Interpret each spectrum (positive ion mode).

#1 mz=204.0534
strong (>30%): 162.0426 [C6H9KN3+ (C2H2O lost)]
medium (5-30%): 187.0989 162.1025 139.0264 [C4H8KN2O+ (C4H3N lost)] 121.0761 [C7H9N2+ (CH2KNO lost)] 121.0163 [C4H6KN2+ (C4H5NO lost)]
weak (<5%): 186.1039 176.1163 163.0981 163.0859 163.0463 148.1676 110.9720
Interpretation: Likely formula C8H11N3O ([M+K]+, ion C8H11KN3O+). This ion alone may not settle the call. Retention 415 s.

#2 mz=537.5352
strong (>30%): 282.2785 [C18H36NO+]
medium (5-30%): 299.3050 [C18H39N2O+] 283.2823 281.2946 [C18H37N2+]
weak (<5%): 537.5374 [precursor] 80.9481
Interpretation: Composition C34H69N2O2+; not identified further. Retention 320 s.

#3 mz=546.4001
strong (>30%): 133.0858 121.0652 [C8H9O+] 89.0597 71.0859 [C5H11+]
medium (5-30%): 291.2323 [C19H31O2+] 290.2507 247.2051 [C17H27O+] 223.0172 222.9952 177.1127 165.0917 [C10H13O2+] 85.1015 [C6H13+] 80.9480 57.0706 [C4H9+]
Interpretation: Likely formula C29H52O8 ([M+NH4]+, ion C29H56NO8+). Retention 285 s.
Candidates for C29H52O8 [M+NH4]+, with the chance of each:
CCCCCCCCCc1ccc(OCCOCCOCCOCCOCCOCCOCCO)cc1, p=0.49
CCCCCCC(C)(C)c1ccc(OCCOCCOCCOCCOCCOCCOCCO)cc1, p=0.06
CCC(C)CCC(CC)c1ccc(OCCOCCOCCOCCOCCOCCOCCO)cc1, p=0.05
CC(C)CCCCCCc1ccc(OCCOCCOCCOCCOCCOCCOCCO)cc1, p=0.03
other, p=0.37

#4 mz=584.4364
strong (>30%): 283.2822 282.2795 [C18H36NO+] 133.0858 [C6H13O3+] 89.0597 [C4H9O2+] 73.0287 [C3H5O2+]
medium (5-30%): 584.4309 [precursor] 538.5378 510.4774 447.5258 419.0718 281.2958 181.8376 177.1126 [C8H17O4+] 150.1269 [C10H16N+] 85.8845 85.1012 [C6H13+] 80.9480 71.0859 [C5H11+] 57.0704 [C4H9+]
weak (<5%): 224.0429
Interpretation: Composition C29H62NO10+; not identified further. Retention 314 s.

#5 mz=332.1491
strong (>30%): 149.0598 [C9H9O2+ (C9H13NO3 lost)]
medium (5-30%): 240.2688 105.0336 [C7H5O+] 91.0544 [C7H7+]
weak (<5%): 150.0633 80.9481 58.0657
Interpretation: Likely formula C18H18O5 ([M+NH4]+, ion C18H22NO5+). Retention 243 s.
Candidates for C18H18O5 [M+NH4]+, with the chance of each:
Diethylene glycol dibenzoate, O=C(OCCOCCOC(=O)c1ccccc1)c1ccccc1, p=0.32
2-phenyl-2-[(2-phenyl-1,3-dioxolan-2-yl)oxy]-1,3-dioxolane, c1ccc(C2(OC3(c4ccccc4)OCCO3)OCCO2)cc1, p=0.04
other, p=0.64

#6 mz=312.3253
strong (>30%): 312.3257 [precursor]
medium (5-30%): 88.0758 [C4H10NO+]
weak (<5%): 271.2810 271.1657 270.2810 239.1476 133.0861 89.0599 85.1014 [C6H13+] 80.9480 73.0286 71.0860 [C5H11+] 71.0494 [C4H7O+] 57.0704 [C4H9+]
Interpretation: Likely formula C20H41NO ([M+H]+, ion C20H42NO+). Retention 355 s.
Candidates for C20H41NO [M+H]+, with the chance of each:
N-hexadecylbutanamide, CCCCCCCCCCCCCCCCNC(=O)CCC, p=0.35
N-hexadecyl-2-methylpropanamide, CCCCCCCCCCCCCCCCNC(=O)C(C)C, p=0.04
other, p=0.61

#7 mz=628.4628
strong (>30%): 89.0597 [C4H9O2+] 73.0287 [C3H5O2+]
medium (5-30%): 471.0542 268.7022 177.1131 [C8H17O4+] 156.0952 133.0855 [C6H13O3+] 128.9677 85.1012 [C6H13+] 82.9451 80.9481 71.0858 [C5H11+] 57.0704 [C4H9+]
Interpretation: Likely formula C31H62O11 ([M+NH4]+, ion C31H66NO11+). Retention 313 s.

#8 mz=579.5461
strong (>30%): 324.2889 [C20H38NO2+] 323.3052 [C20H39N2O+] 282.2780 [C18H36NO+] 281.2951 [C18H37N2+]
medium (5-30%): 579.5497 [precursor] 341.3175 [C20H41N2O2+] 310.3083 [C20H40NO+] 299.3038 [C18H39N2O+] 296.2572 [C18H34NO2+] 109.8684 59.0214
Interpretation: Likely formula C36H70N2O3 ([M+H]+, ion C36H71N2O3+). Retention 399 s.
Candidates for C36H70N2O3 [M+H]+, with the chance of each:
CCCCCCCCCCCCCCCC(=O)NCCN(C(C)=O)C(=O)CCCCCCCCCCCCCCC (in silico), p=0.22
other, p=0.78

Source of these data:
MS platform: Q Exactive
Study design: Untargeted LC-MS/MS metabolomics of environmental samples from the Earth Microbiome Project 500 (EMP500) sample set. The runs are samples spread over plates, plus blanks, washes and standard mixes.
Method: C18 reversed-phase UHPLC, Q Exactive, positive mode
Run type: blank
Dataset: EMP 500 Metabolomics
Keywords: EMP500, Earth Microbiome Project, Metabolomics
